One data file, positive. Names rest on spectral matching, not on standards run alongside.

spec = Spectrum(title="S1", charge="1+", prec_mz=520.3323, productMz=np.array([503.3058, 221.1380, 177.1121, 133.0860, 131.0703, 89.0602, 87.0446]), intensity=np.array([9, 3, 16, 68, 4, 100, 9]), ion=["", "", "C8H17O4+ (*CCOCCOCCOCCO)", "C6H13O3+ (*CCOCCOCCO)", "C6H11O3+", "C4H9O2+ (*CCOCCO)", "C4H7O2+"])
Assignment: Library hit: undecaethylene glycol; C22H46O12; [M+NH4]+; O(CCOCCOCCOCCO)CCOCCOCCOCCOCCOCCOCCO. No standard was run, so an isomer is possible. Eluted at 263 s.

spec = Spectrum(title="S2", charge="1+", prec_mz=217.1068, productMz=np.array([217.1070, 199.0970, 198.9503, 173.0809, 167.0703, 155.0703, 139.0753, 129.0547, 127.0754, 113.0602, 111.0807, 111.0444, 101.0601, 89.0602, 89.0239, 87.0445, 85.0654, 83.0861, 83.0497]), intensity=np.array([56, 8, 2, 76, 5, 100, 7, 25, 6, 3, 3, 56, 14, 8, 2, 3, 3, 3, 17]), ion=["precursor", "C10H15O4+ loss of H2O", "", "C8H13O4+ loss of C2H4O", "C9H11O3+ loss of CH6O2", "C8H11O3+ loss of C2H6O2", "C8H11O2+ loss of C2H6O3", "C6H9O3+ loss of C4H8O2", "C7H11O2+ loss of C3H6O3", "", "", "C6H7O2+", "C5H9O2+", "C4H9O2+", "", "", "", "", "C5H7O+"])
Assignment: Composition C10H17O5+; not identified further. (p = 0.99). Eluted at 265 s.

spec = Spectrum(title="S3", charge="1+", prec_mz=564.3585, productMz=np.array([547.3323, 221.1382, 177.1121, 175.0963, 133.0860, 131.0703, 89.0602, 87.0446]), intensity=np.array([6, 3, 17, 2, 66, 4, 100, 11]), ion=["C24H51O13+ loss of NH3", "C10H21O5+ (*CCOCCOCCOCCOCCO)", "C8H17O4+ (*CCOCCOCCOCCO)", "C8H15O4+", "C6H13O3+ (*CCOCCOCCO)", "C6H11O3+", "C4H9O2+ (*CCOCCO)", "C4H7O2+"])
Assignment: C24H50O13, seen as [M+NH4]+. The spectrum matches dodecaethylene glycol, OCCOCCOCCOCCOCCOCCOCCOCCOCCOCCOCCOCCO (MSI level 2). Stereochemistry is not determined. Eluted at 266 s.

spec = Spectrum(title="S4", charge="1+", prec_mz=608.3845, productMz=np.array([591.3586, 221.1383, 177.1122, 175.0967, 133.0860, 131.0704, 89.0602, 87.0446]), intensity=np.array([4, 2, 15, 2, 63, 4, 100, 14]), ion=["", "C10H21O5+", "C8H17O4+", "", "C6H13O3+", "", "C4H9O2+", "C4H7O2+"])
Assignment: [M+NH4]+ of C26H54O14. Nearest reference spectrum HO-PEG13-OH, O(CCOCCOCCO)CCOCCOCCOCCOCCOCCOCCOCCOCCOCCO; the fit is partial, so an isomer is as likely. Eluted at 266 s.

spec = Spectrum(title="S5", charge="1+", prec_mz=174.1124, productMz=np.array([174.1129, 156.0746, 150.9755, 150.9430, 149.9406, 148.9768, 146.0606, 132.9559, 132.9320, 132.9026, 130.1228, 123.9547, 114.0916, 113.0967, 112.1125, 112.0477, 95.0862, 90.9040, 84.0813, 81.0706]), intensity=np.array([100, 2, 47, 7, 4, 2, 3, 3, 4, 2, 81, 3, 2, 3, 36, 3, 6, 4, 5, 2]), ion=["precursor", "", "", "", "", "", "", "", "", "", "C7H16NO+ loss of CO2", "", "", "", "C7H14N+ loss of CH2O3", "", "C7H11+ loss of CH5NO3", "", "C5H10N+ loss of C3H6O3", ""])
Assignment: Composition C8H16NO3+; not identified further. Possibly formed in the source. (p = 0.97). Eluted at 268 s.

spec = Spectrum(title="S6", charge="1+", prec_mz=251.1850, productMz=np.array([251.1854, 193.1439, 175.1329, 135.1016, 117.0913, 115.0757, 99.0809]), intensity=np.array([19, 4, 13, 4, 100, 3, 5]), ion=["precursor", "", "C9H19O3+ loss of C3H8O2", "C6H15O3+", "C6H13O2+", "", "C6H11O+"])
Assignment: C12H27O5+; most likely C12H26O5 as [M+H]+. No structure assigned. (p = 1.00). Eluted at 268 s.
Possible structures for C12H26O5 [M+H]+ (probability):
- 0.29 CC(O)COCC(C)OC(C)COCC(C)O
- 0.18 Tetrapropylene glycol, CC(O)COC(C)COC(C)COC(C)CO
- 0.17 CC(O)COC(C)COCC(C)OCC(C)O
- 0.09 1-[2-[2-(2-hydroxypropoxy)propoxy]propoxy]propan-2-ol, CC(O)COCC(C)OCC(C)OCC(C)O
- 0.09 3-[3-[3-(3-hydroxypropoxy)propoxy]propoxy]propan-1-ol, OCCCOCCCOCCCOCCCO
- 0.18 something else

spec = Spectrum(title="S7", charge="1+", prec_mz=652.4111, productMz=np.array([635.3850, 221.1386, 177.1122, 175.0971, 133.0860, 131.0705, 89.0603, 87.0447]), intensity=np.array([3, 3, 14, 2, 61, 4, 100, 16]), ion=["C28H59O15+ loss of NH3", "C10H21O5+", "C8H17O4+", "C8H15O4+", "C6H13O3+", "C6H11O3+", "C4H9O2+", "C4H7O2+"])
Assignment: Tentative: HO-PEG14-OH (C28H58O15, [M+NH4]+), C(COCCOCCOCCO)OCCOCCOCCOCCOCCOCCOCCOCCOCCOCCO, or a close isomer. Eluted at 268 s.

spec = Spectrum(title="S8", charge="1+", prec_mz=252.2167, productMz=np.array([252.2151, 229.0360, 207.1591, 189.1490, 176.1366, 175.1332, 131.1068, 118.0946, 117.0913]), intensity=np.array([7, 4, 70, 3, 2, 3, 100, 12, 22]), ion=["precursor", "", "C10H23O4+ loss of C2H7N", "", "", "", "C7H15O2+", "", "C6H13O2+"])
Assignment: C12H30NO4+; most likely C12H26O4 as [M+NH4]+. No structure assigned. (p = 0.93). Eluted at 269 s.

spec = Spectrum(title="S9", charge="1+", prec_mz=224.1855, productMz=np.array([215.1776, 207.1593, 206.0813, 200.9729, 199.0551, 178.1227, 177.9560, 174.9937, 159.9689, 159.9463, 156.9830, 155.9746, 153.9599, 141.9587, 137.9644, 131.9744, 131.1068, 121.0648, 119.0863, 117.0914, 113.9640, 90.9481]), intensity=np.array([4, 25, 3, 13, 3, 3, 12, 5, 16, 4, 4, 24, 4, 22, 5, 7, 100, 3, 3, 19, 21, 4]), ion=["", "C10H23O4+ loss of NH3", "", "", "", "", "", "", "", "", "", "", "", "", "", "", "C7H15O2+ loss of C3H11NO2", "", "", "C6H13O2+", "", ""])
Assignment: C10H26NO4+; most likely C10H22O4 as [M+NH4]+. No structure assigned. (p = 0.98). Eluted at 269 s.
Possible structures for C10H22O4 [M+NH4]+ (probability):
- 0.14 COCC(C)OCC(C)OCC(C)O
- 0.05 3-[3-(3-methoxypropoxy)propoxy]propan-1-ol, COCCCOCCCOCCCO
- 0.81 something else

spec = Spectrum(title="S10", charge="1+", prec_mz=564.3588, productMz=np.array([547.3322, 221.1380, 177.1121, 175.0963, 133.0860, 131.0704, 89.0602, 87.0446]), intensity=np.array([6, 3, 16, 2, 67, 3, 100, 11]), ion=["", "", "C8H17O4+ (*CCOCCOCCOCCO)", "C8H15O4+", "C6H13O3+ (*CCOCCOCCO)", "C6H11O3+", "C4H9O2+ (*CCOCCO)", "C4H7O2+"])
Assignment: Neutral formula C24H50O13 ([M+NH4]+); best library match dodecaethylene glycol, SMILES C(COCCOCCOCCOCCOCCOCCOCCOCCOCCO)OCCOCCO. Regioisomers cannot be ruled out by MS2. Eluted at 272 s.

spec = Spectrum(title="S11", charge="1+", prec_mz=652.4109, productMz=np.array([635.3858, 221.1387, 177.1121, 175.0964, 133.0860, 131.0704, 89.0603, 87.0446]), intensity=np.array([3, 2, 15, 3, 65, 5, 100, 15]), ion=["C28H59O15+ loss of NH3", "C10H21O5+", "C8H17O4+", "C8H15O4+", "C6H13O3+", "C6H11O3+", "C4H9O2+", "C4H7O2+"])
Assignment: Level 3: C28H58O15 | [M+NH4]+ | HO-PEG14-OH or isomer | OCCOCCOCCOCCOCCOCCOCCOCCOCCOCCOCCOCCOCCOCCO. Eluted at 274 s.

spec = Spectrum(title="S12", charge="1+", prec_mz=252.2167, productMz=np.array([252.2170, 234.1501, 234.1138, 229.0369, 228.9190, 207.1590, 196.9019, 189.1489, 175.1331, 131.1068, 118.0945, 117.0912, 107.0858, 104.1072]), intensity=np.array([5, 3, 2, 3, 4, 68, 3, 3, 4, 100, 12, 24, 4, 2]), ion=["precursor", "", "", "", "", "C10H23O4+ loss of C2H7N", "", "", "", "C7H15O2+", "", "C6H13O2+", "C8H11+", ""])
Assignment: C12H30NO4+; most likely C12H26O4 as [M+NH4]+. No structure assigned. Likely class: Organooxygen compounds. (p = 0.92). Eluted at 275 s.

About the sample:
Source given for the study: environmental samples
Mass spectrometer: Q Exactive
Preparation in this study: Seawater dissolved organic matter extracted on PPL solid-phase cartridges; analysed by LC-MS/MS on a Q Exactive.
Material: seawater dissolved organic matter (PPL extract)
Setting: coastal survey (MBHUI)
Extract: PPL solid phase extraction
Project: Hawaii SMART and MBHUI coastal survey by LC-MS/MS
